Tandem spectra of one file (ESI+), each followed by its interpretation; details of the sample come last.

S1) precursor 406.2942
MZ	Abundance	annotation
67.0542	0.10	C5H7+
69.0699	0.13	C5H9+
81.0698	0.15	C6H9+
83.0854	0.09	C6H11+
93.0697	0.07	C7H9+
95.0853	0.18	C7H11+
109.1010	0.13	C8H13+
120.0442	0.10	C7H6NO+
121.1008	0.09	C9H13+
122.0597	0.09	C7H8NO+
130.0648	0.12	C9H8N+
132.0442	0.08	C8H6NO+
134.0598	0.19	C8H8NO+
148.0390	0.13	C8H6NO2+
150.0546	0.11	C8H8NO2+
154.0495	0.82	C7H8NO3+
158.0598	0.07	C10H8NO+
168.0655	0.08	C8H10NO3+
210.1121	0.59	C11H16NO3+ (loss of C13H24O)
324.2678	0.15	C23H34N+ (loss of CH6O4)
334.2524	0.08	C24H32N+ (loss of H8O4)
342.2780	0.15	C23H36NO+ (loss of CH2O2 + H2O)
352.2626	0.58	C24H34NO+ (loss of 3 H2O)
353.2655	0.08
370.2729	1.00	C24H36NO2+ (loss of 2 H2O)
371.2764	0.16
388.2838	0.70	C24H38NO3+ (loss of H2O)
389.2860	0.14
Call: Ion formula C24H40NO4+; adduct and structure open. (p = 1.00). It comes off at 445 s.

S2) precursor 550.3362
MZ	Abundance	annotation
67.0542	0.20	C5H7+
69.0335	0.44	C4H5O+
69.0698	0.20	C5H9+
74.0235	0.38	C2H4NO2+
81.0698	0.33	C6H9+
83.0854	0.18	C6H11+
95.0854	0.34	C7H11+
109.1009	0.21	C8H13+
111.0440	0.28	C6H7O2+
113.0960	0.24	C7H13O+
121.1009	0.27	C9H13+
153.0543	0.56	C8H9O3+
221.0803	0.84	C12H13O4+
237.0750	0.40	C12H13O5+
250.2525	0.80	C17H32N+
266.2473	0.99	C17H32NO+
268.2637	0.19	C17H34NO+
284.2575	0.22	C17H34NO2+
294.0965	0.79	C14H16NO6+
296.1123	0.31	C14H18NO6+
296.2577	1.00	C18H34NO2+
312.2529	0.26	C18H34NO3+
378.2992	0.54	C23H40NO3+ (loss of C7H8O5)
382.2939	0.31	C22H40NO4+ (loss of C8H8O4)
424.3042	0.45	C24H42NO5+ (loss of C6H6O3)
514.3149	0.25	C30H44NO6+ (loss of 2 H2O)
532.3232	0.80
550.3360	0.48	C30H48NO8+ precursor
Call: Ion formula C30H48NO8+; adduct and structure open. (p = 0.97). It comes off at 422 s.

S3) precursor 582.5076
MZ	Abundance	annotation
67.0542	0.05	C5H7+
69.0698	0.05	C5H9+
81.0697	0.07	C6H9+
95.0853	0.08	C7H11+
109.1009	0.04	C8H13+
121.1009	0.05	C9H13+
135.1165	0.04	C10H15+
250.2523	0.09	C17H32N+
268.2628	0.21	C17H34NO+
278.2471	0.07	C18H32NO+
324.2522	0.05	C19H34NO3+
500.4814	0.36	C34H62NO+ (loss of CH6O4)
501.4847	0.07
518.4919	0.04	C34H64NO2+ (loss of CH2O2 + H2O)
546.4871	1.00	C35H64NO3+ (loss of 2 H2O)
547.4902	0.20
564.4963	0.09	C35H66NO4+ (loss of H2O)
Call: Likely formula C35H67NO5 ([M+H]+, ion C35H68NO5+). (p = 0.85). It comes off at 446 s.

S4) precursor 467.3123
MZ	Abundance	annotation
57.0702	0.02	C4H9+
69.0699	0.03	C5H9+
71.0491	0.27	C4H7O+
81.0697	0.03	C6H9+
83.0853	0.02	C6H11+
89.0595	0.04
95.0853	0.04	C7H11+
107.0853	0.03	C8H11+
109.1012	0.03	C8H13+
123.1165	0.05	C9H15+
133.0856	0.02
149.1320	0.02	C11H17+
154.0858	0.02
164.1067	0.04
165.1102	0.03
191.1063	0.03	C12H15O2+
271.0594	0.02
283.1722	0.03
287.1999	0.02	C19H27O2+ (loss of C9H17NaO2)
309.0746	0.02
325.1766	0.12	C19H26NaO3+ (loss of C9H18O)
326.1799	0.02
339.2304	0.02	C23H31O2+ (loss of C5H13NaO2)
409.3096	0.04	C28H41O2+ (loss of H3NaO2)
422.1578	0.04
426.2609	0.05
427.3195	0.33	C28H43O3+ (loss of HNaO)
467.3120	1.00	C28H44NaO4+ precursor
Call: Likely formula C28H44O4 ([M+Na]+, ion C28H44NaO4+). (p = 0.92). It comes off at 432 s.

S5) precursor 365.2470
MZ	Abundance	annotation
95.0853	0.13	C7H11+
107.0853	0.13	C8H11+
119.0853	0.12	C9H11+
121.1009	0.11	C9H13+
133.1009	0.29	C10H13+
145.1009	0.16	C11H13+
147.1165	0.23	C11H15+
157.1008	0.13	C12H13+
171.1165	0.10	C13H15+ (loss of C12H18O2)
183.1165	0.11	C14H15+ (loss of C11H18O2)
185.1321	0.89	C14H17+ (loss of C11H16O2)
187.1478	0.50	C14H19+ (loss of C11H14O2)
193.1217	0.16	C12H17O2+ (loss of C13H16)
199.1477	0.25	C15H19+ (loss of C10H14O2)
209.1321	0.12	C16H17+ (loss of C9H16O2)
223.1477	0.19	C17H19+ (loss of C8H14O2)
225.1632	0.14	C17H21+ (loss of C8H12O2)
235.1478	0.10	C18H19+ (loss of C7H14O2)
249.1635	0.16	C19H21+ (loss of C6H12O2)
251.1789	0.42	C19H23+ (loss of C6H10O2)
265.1946	0.25	C20H25+ (loss of C5H8O2)
266.2023	1.00	C20H26+•
267.2070	0.17
295.1685	0.10	C20H23O2+ (loss of C5H10)
305.2253	0.17	C23H29+ (loss of C2H4O2)
319.2411	0.22	C24H31+ (loss of CH2O2)
347.2355	0.14	C25H31O+ (loss of H2O)
365.2462	0.68	C25H33O2+ precursor
Call: Ion formula C25H33O2+; adduct and structure open. (p = 0.98). It comes off at 444 s.

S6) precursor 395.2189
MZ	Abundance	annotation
57.0701	0.04	C4H9+
69.0698	0.08	C5H9+
81.0697	0.04	C6H9+
83.0854	0.03	C6H11+
89.0595	0.03
93.0697	0.07	C7H9+
95.0854	0.07	C7H11+
107.0851	0.03	C8H11+
109.0647	0.03	C7H9O+
109.1009	0.03	C8H13+
119.0852	0.03	C9H11+
182.1174	0.10
183.1175	0.03
205.0467	0.63	C9H10NaO4+ (loss of C14H22)
206.0503	0.03
213.1629	0.04	C16H21+ (loss of C7H11NaO4)
225.1630	0.03	C17H21+ (loss of C6H11NaO4)
243.1377	0.04	C16H19O2+ (loss of C7H13NaO2)
307.2037	0.03	C20H28NaO+ (loss of C3H4O3)
395.2184	1.00	C23H32NaO4+ precursor
Call: Likely formula C23H32O4 ([M+Na]+, ion C23H32NaO4+). (p = 0.94). It comes off at 440 s.

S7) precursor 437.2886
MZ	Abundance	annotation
67.0543	0.04	C5H7+
69.0699	0.07	C5H9+
81.0698	0.08	C6H9+
83.0854	0.06	C6H11+
85.0283	0.36	C4H5O2+
95.0854	0.09	C7H11+
109.1010	0.05	C8H13+
121.1010	0.05	C9H13+
127.0388	0.05	C6H7O3+
135.1167	0.04	C10H15+
139.0388	1.00	C7H7O3+
167.0337	0.07	C8H7O4+
195.0649	0.07	C10H11O4+
205.0472	0.05
207.1008	0.05	C12H15O3+
221.2260	0.06	C16H29+
359.2577	0.10	C23H35O3+ (loss of C2H6O3)
377.2678	0.75	C23H37O4+ (loss of C2H4O2)
378.2708	0.11
395.2185	0.07
396.2209	0.05
Call: Likely formula C25H40O6 ([M+H]+, ion C25H41O6+). (p = 0.94). It comes off at 439 s.

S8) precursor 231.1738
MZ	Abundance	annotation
95.0853	0.09	C7H11+ (loss of C9H12O)
119.0853	0.20	C9H11+ (loss of C7H12O)
138.0183	0.12
143.0853	0.15	C11H11+ (loss of C5H12O)
156.0288	0.26
157.1008	0.25	C12H13+ (loss of C4H10O)
161.0957	1.00	C11H13O+ (loss of C5H10)
162.0993	0.06
171.1164	0.29	C13H15+ (loss of C3H8O)
173.1320	0.06	C13H17+ (loss of C3H6O)
175.1113	0.08	C12H15O+ (loss of C4H8)
191.0698	0.05
204.1015	0.04
213.1633	0.86	C16H21+ (loss of H2O)
214.1665	0.08
231.1738	0.10	C16H23O+ precursor
Call: Ion formula C16H23O+; adduct and structure open. (p = 0.99). It comes off at 443 s.

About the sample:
Source: Alternaria
MS platform: Q Exactive
Run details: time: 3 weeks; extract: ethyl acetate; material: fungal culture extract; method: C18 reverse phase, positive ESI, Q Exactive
Study: Chemical and Genetic Fungal Diversity
